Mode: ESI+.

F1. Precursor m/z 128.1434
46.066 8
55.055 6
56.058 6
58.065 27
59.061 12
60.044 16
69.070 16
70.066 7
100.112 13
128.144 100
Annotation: C8H18N+; most likely C8H17N as [M+H]+. No structure assigned. Confidence 0.93. RT 13.0 min.
Peaks:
  m/z 46.066 C2H8N+ loss of C6H10
  m/z 55.055 C4H7+ loss of C4H11N
  m/z 58.065 C3H8N+ loss of C5H10
  m/z 69.070 C5H9+ loss of C3H9N
  m/z 100.112 C6H14N+ loss of C2H4
  m/z 128.144 precursor

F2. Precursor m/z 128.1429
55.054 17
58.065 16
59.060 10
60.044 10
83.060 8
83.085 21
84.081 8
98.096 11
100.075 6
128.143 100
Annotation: C8H18N+; most likely C8H17N as [M+H]+. No structure assigned. Confidence 0.91. RT 14.8 min.
Peaks:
  m/z 55.054 C4H7+ loss of C4H11N
  m/z 58.065 C3H8N+ loss of C5H10
  m/z 83.085 C6H11+ loss of C2H7N
  m/z 84.081 C5H10N+ loss of C3H8
  m/z 98.096 C6H12N+ loss of C2H6
  m/z 128.143 precursor
Chance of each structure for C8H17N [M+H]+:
  N,N-Dimethylcyclohexanamine, CN(C)C1CCCCC1, p=0.30
  N,N,2,2,3-pentamethylcyclopropan-1-amine, CC1C(N(C)C)C1(C)C, p=0.07
  N-Ethyl-hexahydro-1H-azepine, CCN1CCCCCC1, p=0.03
  none of these, p=0.60

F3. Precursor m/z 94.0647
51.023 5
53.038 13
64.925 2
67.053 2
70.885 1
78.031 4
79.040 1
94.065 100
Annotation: Composition C6H8N+; not identified further. Class: Pyridines and derivatives. Confidence 1.00. RT 14.1 min.
Peaks:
  m/z 51.023 C4H3+ loss of C2H5N
  m/z 53.038 C4H5+ loss of C2H3N
  m/z 67.053 C5H7+ loss of HCN
  m/z 94.065 precursor

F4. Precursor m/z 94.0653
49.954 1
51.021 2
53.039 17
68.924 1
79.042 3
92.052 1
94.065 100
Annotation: Composition C6H8N+; not identified further. Class: Pyridines and derivatives. Confidence 1.00. RT 14.0 min.
Peaks:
  m/z 53.039 C4H5+ loss of C2H3N
  m/z 79.042 C5H5N+•
  m/z 94.065 precursor

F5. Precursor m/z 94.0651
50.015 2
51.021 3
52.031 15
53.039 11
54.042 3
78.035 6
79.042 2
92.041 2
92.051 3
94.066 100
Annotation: Composition C6H8N+; not identified further. Confidence 1.00. RT 13.9 min.
Peaks:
  m/z 50.015 C4H2+•
  m/z 53.039 C4H5+ loss of C2H3N
  m/z 79.042 C5H5N+•
  m/z 94.066 precursor

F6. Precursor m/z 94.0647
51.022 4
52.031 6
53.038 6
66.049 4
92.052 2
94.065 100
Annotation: Composition C6H8N+; not identified further. Confidence 1.00. RT 14.5 min.
Peaks:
  m/z 51.022 C4H3+ loss of C2H5N
  m/z 53.038 C4H5+ loss of C2H3N
  m/z 94.065 precursor

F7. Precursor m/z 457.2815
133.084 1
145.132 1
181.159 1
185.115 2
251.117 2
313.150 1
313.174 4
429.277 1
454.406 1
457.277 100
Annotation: Unassigned. RT 12.5 min.

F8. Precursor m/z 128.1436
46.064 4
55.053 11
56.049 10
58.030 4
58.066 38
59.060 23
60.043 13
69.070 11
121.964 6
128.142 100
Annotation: C8H18N+; most likely C8H17N as [M+H]+. No structure assigned. Confidence 0.93. RT 13.6 min.
Peaks:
  m/z 55.053 C4H7+ loss of C4H11N
  m/z 56.049 C3H6N+ loss of C5H12
  m/z 58.066 C3H8N+ loss of C5H10
  m/z 69.070 C5H9+ loss of C3H9N
  m/z 128.142 precursor

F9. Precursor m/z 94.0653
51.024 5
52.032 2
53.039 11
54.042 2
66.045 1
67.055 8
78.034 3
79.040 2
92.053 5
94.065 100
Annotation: Composition C6H8N+; not identified further. Class: Pyridines and derivatives. Confidence 1.00. RT 13.5 min.
Peaks:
  m/z 51.024 C4H3+ loss of C2H5N
  m/z 53.039 C4H5+ loss of C2H3N
  m/z 67.055 C5H7+ loss of HCN
  m/z 78.034 C5H4N+ loss of CH4
  m/z 94.065 precursor

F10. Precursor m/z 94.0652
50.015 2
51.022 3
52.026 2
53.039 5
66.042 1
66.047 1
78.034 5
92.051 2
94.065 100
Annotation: Composition C6H8N+; not identified further. Confidence 1.00. RT 13.7 min.
Peaks:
  m/z 50.015 C4H2+•
  m/z 51.022 C4H3+ loss of C2H5N
  m/z 53.039 C4H5+ loss of C2H3N
  m/z 78.034 C5H4N+ loss of CH4
  m/z 94.065 precursor

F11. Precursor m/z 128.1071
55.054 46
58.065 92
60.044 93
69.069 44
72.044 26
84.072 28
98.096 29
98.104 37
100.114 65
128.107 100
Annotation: Composition C7H14NO+; not identified further. Confidence 0.94. RT 13.2 min.
Peaks:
  m/z 55.054 C4H7+ loss of C3H7NO
  m/z 58.065 C3H8N+ loss of C4H6O
  m/z 60.044 C2H6NO+ loss of C5H8
  m/z 69.069 C5H9+ loss of C2H5NO
  m/z 72.044 C3H6NO+ loss of C4H8
  m/z 98.096 C6H12N+ loss of CH2O
  m/z 128.107 precursor
Chance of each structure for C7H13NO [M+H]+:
  N-(2,2-dimethylcyclopropyl)-N-methylformamide, CN(C=O)C1CC1(C)C, p=0.04
  2,4-dimethyl-7-oxa-2-azabicyclo[4.1.0]heptane, CC1CC2OC2N(C)C1, p=0.03
  4-ethyl-3,3-dimethylazetidin-2-one, CCC1NC(=O)C1(C)C, p=0.03
  none of these, p=0.90

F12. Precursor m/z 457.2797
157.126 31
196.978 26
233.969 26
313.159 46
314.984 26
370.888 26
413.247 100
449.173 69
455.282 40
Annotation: Unknown. RT 13.9 min.

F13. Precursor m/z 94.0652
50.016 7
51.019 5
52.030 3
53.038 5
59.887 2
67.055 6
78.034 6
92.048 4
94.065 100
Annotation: Composition C6H8N+; not identified further. Class: Pyridines and derivatives. Confidence 1.00. RT 14.4 min.
Peaks:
  m/z 50.016 C4H2+•
  m/z 53.038 C4H5+ loss of C2H3N
  m/z 67.055 C5H7+ loss of HCN
  m/z 78.034 C5H4N+ loss of CH4
  m/z 94.065 precursor

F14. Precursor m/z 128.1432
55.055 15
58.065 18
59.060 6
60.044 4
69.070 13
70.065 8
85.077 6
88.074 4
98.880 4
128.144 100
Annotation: C8H18N+; most likely C8H17N as [M+H]+. No structure assigned. Confidence 0.96. RT 16.0 min.
Peaks:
  m/z 55.055 C4H7+ loss of C4H11N
  m/z 58.065 C3H8N+ loss of C5H10
  m/z 69.070 C5H9+ loss of C3H9N
  m/z 70.065 C4H8N+ loss of C4H10
  m/z 128.144 precursor

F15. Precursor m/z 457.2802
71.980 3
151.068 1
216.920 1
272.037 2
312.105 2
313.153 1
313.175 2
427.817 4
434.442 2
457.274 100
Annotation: No confident match or formula. RT 13.1 min.

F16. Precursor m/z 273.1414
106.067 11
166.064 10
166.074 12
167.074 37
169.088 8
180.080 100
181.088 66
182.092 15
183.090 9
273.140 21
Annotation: Not annotated. RT 12.7 min.

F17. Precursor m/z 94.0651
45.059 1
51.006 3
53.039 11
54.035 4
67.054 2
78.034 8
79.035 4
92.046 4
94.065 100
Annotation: Composition C6H8N+; not identified further. Confidence 1.00. RT 14.2 min.
Peaks:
  m/z 53.039 C4H5+ loss of C2H3N
  m/z 54.035 C3H4N+ loss of C3H4
  m/z 67.054 C5H7+ loss of HCN
  m/z 78.034 C5H4N+ loss of CH4
  m/z 94.065 precursor

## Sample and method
Organism or sample type: Dictyotales
Acquired on: UHPLC-ESI-MS qTof
Study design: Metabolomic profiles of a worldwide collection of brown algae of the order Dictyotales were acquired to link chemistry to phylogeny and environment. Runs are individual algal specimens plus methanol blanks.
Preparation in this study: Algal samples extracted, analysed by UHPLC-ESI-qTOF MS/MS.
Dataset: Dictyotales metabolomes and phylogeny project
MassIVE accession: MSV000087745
